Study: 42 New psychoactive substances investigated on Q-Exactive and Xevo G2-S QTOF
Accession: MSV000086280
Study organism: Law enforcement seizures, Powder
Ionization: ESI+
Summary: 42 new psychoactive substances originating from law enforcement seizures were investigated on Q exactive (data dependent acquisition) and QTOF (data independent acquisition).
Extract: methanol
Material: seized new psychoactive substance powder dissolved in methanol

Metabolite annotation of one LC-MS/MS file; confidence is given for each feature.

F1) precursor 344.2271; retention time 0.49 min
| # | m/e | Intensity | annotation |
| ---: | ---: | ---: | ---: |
| 1 | 69.071 | 31 |  |
| 2 | 87.045 | 37 |  |
| 3 | 89.060 | 999 | C4H9O2+ |
| 4 | 90.978 | 72 |  |
| 5 | 133.086 | 441 | C6H13O3+ |
| 6 | 177.114 | 89 | C8H17O4+ (loss of C6H17NO4) |
| 7 | 301.140 | 226 |  |
| 8 | 302.149 | 105 |  |
| 9 | 327.201 | 479 | C14H31O8+ (loss of NH3) |
| 10 | 328.211 | 74 |  |
ID: heptaethylene glycol, OCCOCCOCCOCCOCCOCCOCCO; C14H30O8, [M+NH4]+. No standard was run. Likely class: Organooxygen compounds.
Candidates for C14H30O8 [M+NH4]+, with the chance of each: heptaethylene glycol, OCCOCCOCCOCCOCCOCCOCCO (93%); none of these (7%)

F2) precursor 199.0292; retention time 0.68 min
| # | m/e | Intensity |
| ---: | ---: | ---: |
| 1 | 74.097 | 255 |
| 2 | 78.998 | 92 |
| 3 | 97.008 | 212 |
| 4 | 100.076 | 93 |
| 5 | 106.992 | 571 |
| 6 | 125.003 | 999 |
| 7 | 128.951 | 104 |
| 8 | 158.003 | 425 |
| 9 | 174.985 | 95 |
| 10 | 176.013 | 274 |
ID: Unknown.

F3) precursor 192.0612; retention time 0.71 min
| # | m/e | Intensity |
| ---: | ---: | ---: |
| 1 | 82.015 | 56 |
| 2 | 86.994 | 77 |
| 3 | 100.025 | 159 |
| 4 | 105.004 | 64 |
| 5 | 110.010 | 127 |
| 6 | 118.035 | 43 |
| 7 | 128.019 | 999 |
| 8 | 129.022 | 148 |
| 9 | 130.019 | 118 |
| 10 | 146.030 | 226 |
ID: Unknown.

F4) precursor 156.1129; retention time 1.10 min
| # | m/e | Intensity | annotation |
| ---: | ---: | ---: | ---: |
| 1 | 56.966 | 54 |  |
| 2 | 84.081 | 141 | C5H10N+ (loss of C2H4N2O) |
| 3 | 97.065 | 48 | C6H9O+ (loss of CH5N3) |
| 4 | 109.102 | 37 |  |
| 5 | 111.092 | 999 | C6H11N2+ (loss of CH3NO) |
| 6 | 112.076 | 80 | C6H10NO+ (loss of CH4N2) |
| 7 | 112.095 | 71 |  |
| 8 | 113.964 | 50 |  |
| 9 | 125.003 | 44 |  |
| 10 | 156.113 | 180 | precursor |
ID: C7H14N3O+; most likely C7H13N3O as [M+H]+. No structure assigned. Likely class: Carboxylic acids and derivatives.

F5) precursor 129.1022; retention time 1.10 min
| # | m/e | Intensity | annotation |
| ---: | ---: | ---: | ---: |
| 1 | 57.046 | 122 | C2H5N2+ (loss of C4H8O) |
| 2 | 70.066 | 27 | C4H8N+ (loss of C2H5NO) |
| 3 | 83.087 | 43 |  |
| 4 | 85.066 | 87 | C5H9O+ (loss of CH4N2) |
| 5 | 86.097 | 36 | C5H12N+ (loss of HNCO) |
| 6 | 88.076 | 136 | C4H10NO+ (loss of C2H3N) |
| 7 | 89.061 | 91 |  |
| 8 | 111.092 | 206 | C6H11N2+ (loss of H2O) |
| 9 | 112.077 | 61 | C6H10NO+ (loss of NH3) |
| 10 | 129.102 | 999 | precursor |
ID: The ion is C6H13N2O+.

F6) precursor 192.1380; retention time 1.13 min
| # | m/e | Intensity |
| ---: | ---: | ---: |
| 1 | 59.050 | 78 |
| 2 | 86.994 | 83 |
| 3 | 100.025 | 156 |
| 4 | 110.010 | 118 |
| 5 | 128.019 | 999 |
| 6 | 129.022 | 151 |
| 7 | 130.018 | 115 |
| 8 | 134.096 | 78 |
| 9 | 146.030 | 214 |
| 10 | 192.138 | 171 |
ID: No annotation.

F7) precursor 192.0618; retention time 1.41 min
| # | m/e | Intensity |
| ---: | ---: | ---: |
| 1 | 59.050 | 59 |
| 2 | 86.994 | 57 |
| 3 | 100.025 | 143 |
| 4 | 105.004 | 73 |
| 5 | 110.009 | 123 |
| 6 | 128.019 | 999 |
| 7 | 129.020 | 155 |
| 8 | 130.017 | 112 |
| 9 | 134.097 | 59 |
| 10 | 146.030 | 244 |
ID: Unknown.

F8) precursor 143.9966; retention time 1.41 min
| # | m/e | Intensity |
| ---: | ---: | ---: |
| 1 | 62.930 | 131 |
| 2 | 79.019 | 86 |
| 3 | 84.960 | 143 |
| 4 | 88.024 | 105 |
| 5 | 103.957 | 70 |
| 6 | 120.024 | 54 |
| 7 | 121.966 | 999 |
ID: Not annotated.

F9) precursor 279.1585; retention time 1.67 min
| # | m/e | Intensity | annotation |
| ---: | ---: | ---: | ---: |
| 1 | 57.071 | 99 | C4H9+ |
| 2 | 84.961 | 134 |  |
| 3 | 149.023 | 999 | C8H5O3+ (loss of C8H18O) |
| 4 | 150.028 | 102 |  |
| 5 | 216.954 | 42 |  |
| 6 | 234.965 | 151 |  |
ID: C16H23O4+; most likely C16H22O4 as [M+H]+. No structure assigned. Likely class: Benzene and substituted derivatives.
Candidates for C16H22O4 [M+H]+, with the chance of each: Dibutyl phthalate, CCCCOC(=O)c1ccccc1C(=O)OCCCC (30%); Diisobutyl phthalate, CC(C)COC(=O)c1ccccc1C(=O)OCC(C)C (15%); MEHP, CCCCC(CC)COC(=O)c1ccccc1C(=O)O (3%); none of these (52%)

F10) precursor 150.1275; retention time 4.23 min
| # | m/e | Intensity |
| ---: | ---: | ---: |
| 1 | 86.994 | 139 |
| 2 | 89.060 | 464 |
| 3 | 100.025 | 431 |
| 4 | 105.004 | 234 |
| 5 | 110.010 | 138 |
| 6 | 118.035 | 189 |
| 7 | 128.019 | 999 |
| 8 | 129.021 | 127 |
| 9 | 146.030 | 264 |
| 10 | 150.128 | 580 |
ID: Unassigned.

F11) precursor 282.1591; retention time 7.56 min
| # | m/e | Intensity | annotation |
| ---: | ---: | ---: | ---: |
| 1 | 84.081 | 787 | C5H10N+ (loss of C12H10N2O) |
| 2 | 84.961 | 34 |  |
| 3 | 192.081 | 67 | C14H10N+ (loss of C3H10N2O) |
| 4 | 194.096 | 508 | C14H12N+ (loss of C3H8N2O) |
| 5 | 195.100 | 102 |  |
| 6 | 234.961 | 32 |  |
| 7 | 237.069 | 37 |  |
| 8 | 237.080 | 49 |  |
| 9 | 237.102 | 999 | C15H13N2O+ (loss of C2H7N) |
| 10 | 238.105 | 205 |  |
ID: C17H20N3O+; most likely C17H19N3O as [M+H]+. No structure assigned. Likely class: Benzazepines.
Candidates for C17H19N3O [M+H]+, with the chance of each: CN(C)C1Cc2ccccc2N(C(N)=O)c2ccccc21 (in silico) (14%); none of these (86%)

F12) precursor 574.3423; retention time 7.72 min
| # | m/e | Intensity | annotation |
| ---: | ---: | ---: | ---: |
| 1 | 83.087 | 50 | C6H11+ |
| 2 | 87.045 | 99 | C4H7O2+ |
| 3 | 89.061 | 163 | C4H9O2+ |
| 4 | 99.045 | 180 | C5H7O2+ |
| 5 | 103.039 | 344 | C4H7O3+ |
| 6 | 155.107 | 999 | C9H15O2+ |
| 7 | 156.112 | 209 |  |
| 8 | 284.960 | 52 |  |
| 9 | 338.051 | 47 |  |
| 10 | 433.778 | 46 |  |
ID: C25H52NO13+; most likely C25H48O13 as [M+NH4]+. No structure assigned. Likely class: Carboxylic acids and derivatives.

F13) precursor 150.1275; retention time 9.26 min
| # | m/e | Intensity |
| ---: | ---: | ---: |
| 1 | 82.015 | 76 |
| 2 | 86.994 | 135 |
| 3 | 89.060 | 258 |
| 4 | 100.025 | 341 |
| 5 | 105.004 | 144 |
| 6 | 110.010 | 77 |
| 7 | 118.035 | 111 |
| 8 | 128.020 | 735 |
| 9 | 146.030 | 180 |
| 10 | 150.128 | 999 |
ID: Unknown.

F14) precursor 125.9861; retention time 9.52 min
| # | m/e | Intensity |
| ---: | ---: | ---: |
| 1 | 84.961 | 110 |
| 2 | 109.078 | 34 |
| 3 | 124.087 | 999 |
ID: Not annotated.

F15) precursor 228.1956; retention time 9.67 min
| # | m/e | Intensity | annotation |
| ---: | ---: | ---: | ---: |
| 1 | 67.055 | 361 | C5H7+ (loss of C8H19NO2) |
| 2 | 69.071 | 223 | C5H9+ (loss of C8H17NO2) |
| 3 | 81.071 | 445 | C6H9+ (loss of C7H17NO2) |
| 4 | 83.087 | 374 | C6H11+ (loss of C7H15NO2) |
| 5 | 90.977 | 581 |  |
| 6 | 95.086 | 999 | C7H11+ (loss of C6H15NO2) |
| 7 | 97.103 | 249 | C7H13+ (loss of C6H13NO2) |
| 8 | 109.102 | 389 | C8H13+ (loss of C5H13NO2) |
| 9 | 175.148 | 434 | C13H19+ (loss of 2 H2O + NH3) |
| 10 | 193.162 | 188 |  |
ID: The ion is C13H26NO2+.

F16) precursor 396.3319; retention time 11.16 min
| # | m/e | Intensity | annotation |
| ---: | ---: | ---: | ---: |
| 1 | 89.060 | 855 | C4H9O2+ |
| 2 | 93.046 | 67 |  |
| 3 | 107.041 | 72 |  |
| 4 | 133.087 | 238 | C6H13O3+ |
| 5 | 153.174 | 73 |  |
| 6 | 177.113 | 61 | C8H17O4+ |
| 7 | 195.123 | 999 | C8H19O5+ |
| 8 | 196.129 | 154 |  |
| 9 | 197.170 | 71 |  |
| 10 | 291.041 | 72 |  |
ID: C20H46NO6+; most likely C20H42O6 as [M+NH4]+. No structure assigned.
Candidates for C20H42O6 [M+NH4]+, with the chance of each: OCCCCCCCCCCCCOCCOCCOCCOCCO (11%); CCCCCCCCCCCC(O)OCCOCCOCCOCCO (in silico) (3%); none of these (86%)

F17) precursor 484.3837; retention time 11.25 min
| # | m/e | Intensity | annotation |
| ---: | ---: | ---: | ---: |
| 1 | 66.890 | 66 |  |
| 2 | 89.060 | 999 | C4H9O2+ |
| 3 | 131.060 | 68 |  |
| 4 | 133.088 | 428 | C6H13O3+ |
| 5 | 182.081 | 77 | C9H12NO3+ |
| 6 | 198.240 | 63 |  |
| 7 | 283.176 | 731 | C12H27O7+ |
| 8 | 284.180 | 104 |  |
| 9 | 449.490 | 75 |  |
ID: C24H54NO8+; most likely C24H50O8 as [M+NH4]+. No structure assigned.
Candidates for C24H50O8 [M+NH4]+, with the chance of each: OCCCCCCCCCCCCOCCOCCOCCOCCOCCOCCO (26%); CCCCCCCCCCC(O)COCCOCCOCCOCCOCCOCCO (6%); none of these (68%)

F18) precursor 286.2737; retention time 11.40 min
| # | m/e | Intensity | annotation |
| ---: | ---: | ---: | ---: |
| 1 | 84.081 | 579 | C5H10N+ |
| 2 | 85.085 | 71 |  |
| 3 | 86.061 | 93 | C4H8NO+ |
| 4 | 100.076 | 210 | C5H10NO+ (loss of C12H26O) |
| 5 | 253.071 | 59 |  |
| 6 | 268.093 | 168 |  |
| 7 | 268.263 | 999 | C17H34NO+ (loss of H2O) |
| 8 | 269.267 | 220 |  |
| 9 | 284.164 | 119 |  |
| 10 | 286.275 | 374 | precursor |
ID: The ion is C17H36NO2+.

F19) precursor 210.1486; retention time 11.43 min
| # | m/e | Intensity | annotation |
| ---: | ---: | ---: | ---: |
| 1 | 69.071 | 259 | C5H9+ (loss of C7H11NO2) |
| 2 | 82.066 | 70 | C5H8N+ (loss of C7H12O2) |
| 3 | 84.960 | 264 |  |
| 4 | 94.067 | 200 | C6H8N+ (loss of C6H12O2) |
| 5 | 125.988 | 52 |  |
| 6 | 150.130 | 138 | C10H16N+ (loss of C2H4O2) |
| 7 | 171.151 | 48 |  |
| 8 | 178.123 | 999 | C11H16NO+ (loss of CH4O) |
| 9 | 179.128 | 69 |  |
| 10 | 210.149 | 861 | precursor |
ID: C12H20NO2+; most likely C12H19NO2 as [M+H]+. No structure assigned.

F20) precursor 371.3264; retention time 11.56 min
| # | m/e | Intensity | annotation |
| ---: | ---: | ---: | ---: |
| 1 | 57.071 | 50 | C4H9+ |
| 2 | 71.087 | 44 | C5H11+ |
| 3 | 85.103 | 37 | C6H13+ |
| 4 | 95.087 | 41 | C7H11+ |
| 5 | 268.237 | 56 |  |
| 6 | 268.263 | 999 | C17H34NO+ (loss of C4H9NO2) |
| 7 | 269.267 | 224 |  |
ID: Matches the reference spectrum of Myristamidopropyl betaine. Formula C21H43N2O3, ion [M]+, structure O=C(O)C[N+](C)(C)CCCNC(=O)CCCCCCCCCCCCC. Chain isomers are possible.

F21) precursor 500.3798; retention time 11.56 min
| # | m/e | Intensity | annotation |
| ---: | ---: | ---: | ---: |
| 1 | 89.060 | 999 | C4H9O2+ |
| 2 | 90.065 | 49 |  |
| 3 | 90.978 | 672 |  |
| 4 | 133.086 | 445 | C6H13O3+ |
| 5 | 158.966 | 205 |  |
| 6 | 161.020 | 41 |  |
| 7 | 177.114 | 122 | C8H17O4+ |
| 8 | 226.952 | 300 |  |
| 9 | 283.175 | 375 | C12H27O7+ |
| 10 | 371.234 | 175 |  |
ID: C24H54NO9+; most likely C24H50O9 as [M+NH4]+. No structure assigned.

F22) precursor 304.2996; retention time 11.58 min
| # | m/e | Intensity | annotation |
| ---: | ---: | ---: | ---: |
| 1 | 58.063 | 33 |  |
| 2 | 58.066 | 253 | C3H8N+ |
| 3 | 91.055 | 932 | C7H7+ |
| 4 | 92.059 | 62 |  |
| 5 | 212.237 | 290 | C14H30N+ (loss of C7H8) |
| 6 | 213.244 | 59 |  |
| 7 | 304.300 | 999 | precursor |
ID: [M]+ of C21H38N: Benzododecinium, CCCCCCCCCCCC[N+](C)(C)Cc1ccccc1, or an isomer much like it. Likely class: Benzene and substituted derivatives.
Candidates for C21H38N [M]+, with the chance of each: Benzododecinium, CCCCCCCCCCCC[N+](C)(C)Cc1ccccc1 (92%); none of these (8%)

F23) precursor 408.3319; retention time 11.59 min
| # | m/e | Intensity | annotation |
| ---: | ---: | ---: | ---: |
| 1 | 89.060 | 682 |  |
| 2 | 92.116 | 33 |  |
| 3 | 95.087 | 38 |  |
| 4 | 107.071 | 48 | C4H11O3+ |
| 5 | 133.086 | 290 |  |
| 6 | 151.098 | 64 | C6H15O4+ |
| 7 | 195.123 | 999 | C8H19O5+ |
| 8 | 196.127 | 33 |  |
| 9 | 197.192 | 51 | C13H25O+ |
| 10 | 406.336 | 41 |  |
ID: C21H46NO6+; most likely C21H42O6 as [M+NH4]+. No structure assigned.

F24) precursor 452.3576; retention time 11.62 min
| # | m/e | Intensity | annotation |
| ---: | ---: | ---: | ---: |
| 1 | 83.087 | 47 | C6H11+ |
| 2 | 89.060 | 878 | C4H9O2+ |
| 3 | 109.102 | 56 | C8H13+ |
| 4 | 133.086 | 510 | C6H13O3+ |
| 5 | 151.098 | 56 | C6H15O4+ |
| 6 | 179.182 | 54 | C13H23+ |
| 7 | 195.126 | 112 |  |
| 8 | 197.193 | 193 |  |
| 9 | 239.149 | 999 | C10H23O6+ |
| 10 | 413.271 | 51 |  |
ID: C23H50NO7+; most likely C23H46O7 as [M+NH4]+. No structure assigned.

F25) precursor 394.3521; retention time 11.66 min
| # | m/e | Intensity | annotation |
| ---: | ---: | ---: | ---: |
| 1 | 57.071 | 107 | C4H9+ |
| 2 | 69.071 | 255 | C5H9+ |
| 3 | 89.060 | 999 |  |
| 4 | 97.103 | 248 | C7H13+ |
| 5 | 111.118 | 111 | C8H15+ |
| 6 | 133.088 | 362 |  |
| 7 | 151.099 | 445 |  |
| 8 | 183.177 | 92 | C12H23O+ |
| 9 | 195.123 | 873 | C8H19O5+ (loss of C13H29N) |
| 10 | 394.349 | 89 |  |
ID: C21H48NO5+; most likely C21H44O5 as [M+NH4]+. No structure assigned. Likely class: Organooxygen compounds.
Candidates for C21H44O5 [M+NH4]+, with the chance of each: 2-[2-[2-(2-tridecoxyethoxy)ethoxy]ethoxy]ethanol, CCCCCCCCCCCCCOCCOCCOCCOCCO (13%); 2-[2-[2-(2-tridecan-7-yloxyethoxy)ethoxy]ethoxy]ethanol, CCCCCCC(CCCCCC)OCCOCCOCCOCCO (6%); CCCCCCCCCCCC(C)OCCOCCOCCOCCO (in silico) (4%); none of these (77%)

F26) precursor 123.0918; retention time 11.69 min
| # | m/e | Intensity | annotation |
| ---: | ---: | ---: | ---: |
| 1 | 79.055 | 24 | C6H7+ (loss of CH4N2) |
| 2 | 83.057 | 32 |  |
| 3 | 83.062 | 139 | C4H7N2+ (loss of C3H4) |
| 4 | 107.075 | 25 |  |
| 5 | 123.093 | 999 | precursor |
ID: C7H11N2+; most likely C7H10N2 as [M+H]+. No structure assigned.
Candidates for C7H10N2 [M+H]+, with the chance of each: 2,4-Diaminotoluene, Cc1ccc(N)cc1N (28%); 2-methylidenehexa-3,5-dienimidamide, C=CC=CC(=C)C(=N)N (4%); (4-methylphenyl)hydrazine, Cc1ccc(NN)cc1 (3%); none of these (65%)

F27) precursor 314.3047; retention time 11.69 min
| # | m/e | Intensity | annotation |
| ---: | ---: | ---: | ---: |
| 1 | 57.071 | 57 | C4H9+ |
| 2 | 71.087 | 52 | C5H11+ |
| 3 | 86.061 | 114 | C4H8NO+ |
| 4 | 95.050 | 56 | C6H7O+ |
| 5 | 100.077 | 202 | C5H10NO+ |
| 6 | 121.102 | 44 | C9H13+ (loss of C10H27NO2) |
| 7 | 279.236 | 209 |  |
| 8 | 296.264 | 57 |  |
| 9 | 296.295 | 999 | C19H38NO+ (loss of H2O) |
| 10 | 297.303 | 287 |  |
ID: C19H40NO2+; most likely C19H39NO2 as [M+H]+. No structure assigned.

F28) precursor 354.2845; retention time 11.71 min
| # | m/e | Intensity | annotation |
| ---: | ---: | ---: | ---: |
| 1 | 57.071 | 62 | C4H9+ |
| 2 | 59.050 | 319 | C3H7O+ |
| 3 | 87.045 | 157 | C4H7O2+ |
| 4 | 89.061 | 47 | C4H9O2+ |
| 5 | 90.978 | 52 |  |
| 6 | 101.098 | 57 | C6H13O+ |
| 7 | 103.076 | 999 | C5H11O2+ |
| 8 | 104.080 | 49 |  |
| 9 | 175.136 | 42 |  |
| 10 | 296.294 | 138 |  |
ID: C17H40NO6+; most likely C17H36O6 as [M+NH4]+. No structure assigned. Likely class: Organooxygen compounds.
Candidates for C17H36O6 [M+NH4]+, with the chance of each: CCCCOCCOCCOCOCCOCCOCCCC (42%); none of these (58%)

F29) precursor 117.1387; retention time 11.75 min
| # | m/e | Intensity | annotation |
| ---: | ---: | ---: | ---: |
| 1 | 55.055 | 110 | C4H7+ (loss of C2H10N2) |
| 2 | 72.046 | 38 |  |
| 3 | 72.082 | 496 | C4H10N+ (loss of C2H7N) |
| 4 | 74.097 | 999 | C4H12N+ (loss of C2H5N) |
| 5 | 75.100 | 97 |  |
| 6 | 98.097 | 327 |  |
| 7 | 100.113 | 943 | C6H14N+ (loss of NH3) |
| 8 | 101.117 | 80 |  |
| 9 | 117.140 | 57 | precursor |
ID: C6H17N2+; most likely C6H16N2 as [M+H]+. No structure assigned. Likely class: Organonitrogen compounds.
Candidates for C6H16N2 [M+H]+, with the chance of each: N',N'-diethylethane-1,2-diamine, CCN(CC)CCN (13%); none of these (87%)

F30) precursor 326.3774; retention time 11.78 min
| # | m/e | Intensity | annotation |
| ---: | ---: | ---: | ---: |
| 1 | 57.071 | 27 | C4H9+ |
| 2 | 71.087 | 15 | C5H11+ |
| 3 | 80.949 | 24 |  |
| 4 | 84.082 | 15 |  |
| 5 | 90.978 | 31 |  |
| 6 | 98.985 | 19 |  |
| 7 | 137.060 | 16 |  |
| 8 | 140.917 | 14 |  |
| 9 | 186.222 | 136 | C12H28N+ (loss of C10H20) |
| 10 | 326.378 | 999 | precursor |
ID: The ion is C22H48N+.

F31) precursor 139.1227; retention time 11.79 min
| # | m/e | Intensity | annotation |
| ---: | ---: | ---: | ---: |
| 1 | 56.050 | 111 | C3H6N+ (loss of C5H9N) |
| 2 | 70.066 | 39 | C4H8N+ (loss of C4H7N) |
| 3 | 92.119 | 11 |  |
| 4 | 97.077 | 11 | C5H9N2+ (loss of C3H6) |
| 5 | 98.097 | 53 | C6H12N+ (loss of C2H3N) |
| 6 | 111.093 | 43 | C6H11N2+ (loss of C2H4) |
| 7 | 124.101 | 10 |  |
| 8 | 137.108 | 27 |  |
| 9 | 137.116 | 53 |  |
| 10 | 139.123 | 999 |  |
ID: The ion is C8H15N2+.

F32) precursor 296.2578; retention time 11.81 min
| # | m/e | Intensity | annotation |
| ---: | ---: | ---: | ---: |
| 1 | 57.071 | 999 | C4H9+ |
| 2 | 67.055 | 305 | C5H7+ |
| 3 | 81.071 | 308 | C6H9+ |
| 4 | 90.977 | 632 |  |
| 5 | 95.086 | 284 | C7H11+ |
| 6 | 109.102 | 312 | C8H13+ (loss of C10H21NO2) |
| 7 | 127.112 | 572 | C8H15O+ (loss of C10H19NO) |
| 8 | 169.122 | 352 | C10H17O2+ (loss of C8H17N) |
| 9 | 279.232 | 706 | C18H31O2+ (loss of NH3) |
| 10 | 296.259 | 243 | precursor |
ID: The ion is C18H34NO2+.

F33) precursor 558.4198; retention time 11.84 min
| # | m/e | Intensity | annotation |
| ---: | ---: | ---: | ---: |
| 1 | 57.071 | 79 | C4H9+ |
| 2 | 71.087 | 290 | C5H11+ |
| 3 | 85.103 | 231 | C6H13+ |
| 4 | 89.060 | 999 | C4H9O2+ |
| 5 | 92.118 | 196 |  |
| 6 | 133.088 | 573 | C6H13O3+ |
| 7 | 177.114 | 116 | C8H17O4+ |
| 8 | 355.158 | 114 |  |
| 9 | 541.404 | 213 |  |
| 10 | 558.427 | 84 | precursor |
ID: C27H60NO10+; most likely C27H56O10 as [M+NH4]+. No structure assigned. Likely class: Organooxygen compounds.
Candidates for C27H56O10 [M+NH4]+, with the chance of each: CCCCCCCCCOCCOCCOCCOCCOCCOCCOCCOCCOCCO (46%); none of these (54%)

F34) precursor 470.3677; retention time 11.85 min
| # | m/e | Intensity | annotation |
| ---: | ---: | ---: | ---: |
| 1 | 71.087 | 208 | C5H11+ |
| 2 | 85.103 | 205 | C6H13+ |
| 3 | 89.060 | 999 | C4H9O2+ |
| 4 | 90.977 | 483 |  |
| 5 | 129.988 | 803 |  |
| 6 | 133.086 | 429 | C6H13O3+ |
| 7 | 226.955 | 238 |  |
| 8 | 239.153 | 207 |  |
| 9 | 265.962 | 383 |  |
| 10 | 453.344 | 321 | C23H49O8+ (loss of NH3) |
ID: The ion is C23H52NO8+. Likely class: Organooxygen compounds.

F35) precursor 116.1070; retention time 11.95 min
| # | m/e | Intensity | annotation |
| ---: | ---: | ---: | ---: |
| 1 | 72.081 | 184 | C4H10N+ (loss of C2H4O) |
| 2 | 74.097 | 999 | C4H12N+ (loss of C2H2O) |
| 3 | 75.100 | 55 |  |
| 4 | 98.097 | 154 | C6H12N+ (loss of H2O) |
| 5 | 100.113 | 320 |  |
| 6 | 116.107 | 87 | precursor |
ID: The ion is C6H14NO+.

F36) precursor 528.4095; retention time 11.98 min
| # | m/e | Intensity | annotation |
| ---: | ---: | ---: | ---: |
| 1 | 89.060 | 999 | C4H9O2+ |
| 2 | 90.065 | 34 |  |
| 3 | 129.989 | 46 |  |
| 4 | 133.086 | 409 | C6H13O3+ |
| 5 | 177.115 | 168 |  |
| 6 | 354.322 | 42 |  |
| 7 | 360.434 | 37 |  |
| 8 | 371.235 | 320 |  |
| 9 | 372.238 | 42 |  |
| 10 | 528.417 | 68 | precursor |
ID: C26H58NO9+; most likely C26H54O9 as [M+NH4]+. No structure assigned. Likely class: Organooxygen compounds.
Candidates for C26H54O9 [M+NH4]+, with the chance of each: CCCCCCCCCCOCCOCCOCCOCCOCCOCCOCCOCCO (12%); CCCCCCC(CCC)OCCOCCOCCOCCOCCOCCOCCOCCO (7%); CCCCCCCCC(C)OCCOCCOCCOCCOCCOCCOCCOCCO (in silico) (4%); none of these (77%)

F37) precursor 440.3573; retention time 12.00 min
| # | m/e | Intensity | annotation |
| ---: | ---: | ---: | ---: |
| 1 | 62.983 | 70 |  |
| 2 | 89.060 | 999 | C4H9O2+ |
| 3 | 129.989 | 205 |  |
| 4 | 133.088 | 548 | C6H13O3+ |
| 5 | 177.114 | 61 | C8H17O4+ |
| 6 | 239.153 | 209 |  |
| 7 | 283.175 | 537 | C12H27O7+ (loss of C10H23N) |
| 8 | 371.171 | 185 |  |
| 9 | 383.316 | 222 |  |
| 10 | 399.185 | 67 |  |
ID: C22H50NO7+; most likely C22H46O7 as [M+NH4]+. No structure assigned. Likely class: Organooxygen compounds.
Candidates for C22H46O7 [M+NH4]+, with the chance of each: CCCCCCCCC(C)OCCOCCOCCOCCOCCOCCO (in silico) (10%); CCCCCC(CCCC)OCCOCCOCCOCCOCCOCCO (8%); CCCCCCC(CCC)OCCOCCOCCOCCOCCOCCO (6%); CCCCCCCCCCOCCOCCOCCOCCOCCOCCO (4%); CCCCCCCC(CC)OCCOCCOCCOCCOCCOCCO (in silico) (4%); none of these (68%)

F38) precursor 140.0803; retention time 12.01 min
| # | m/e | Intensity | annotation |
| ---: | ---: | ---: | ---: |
| 1 | 57.046 | 67 | C2H5N2+ (loss of C4H5NO) |
| 2 | 58.030 | 188 | C2H4NO+ (loss of C4H6N2) |
| 3 | 71.061 | 35 |  |
| 4 | 98.072 | 999 | C4H8N3+ (loss of C2H2O) |
| 5 | 99.056 | 215 | C4H7N2O+ (loss of C2H3N) |
| 6 | 99.075 | 57 |  |
| 7 | 100.040 | 38 |  |
| 8 | 122.072 | 601 | C6H8N3+ (loss of H2O) |
| 9 | 123.075 | 38 |  |
| 10 | 140.082 | 669 | precursor |
ID: C6H10N3O+; most likely C6H9N3O as [M+H]+. No structure assigned. Likely class: Organonitrogen compounds.
Candidates for C6H9N3O [M+H]+, with the chance of each: N-(1-methylpyrazol-4-yl)acetamide, CC(=O)Nc1cnn(C)c1 (7%); N-(2-methyl-1H-imidazol-5-yl)acetamide, CC(=O)Nc1cnc(C)[nH]1 (6%); none of these (87%)
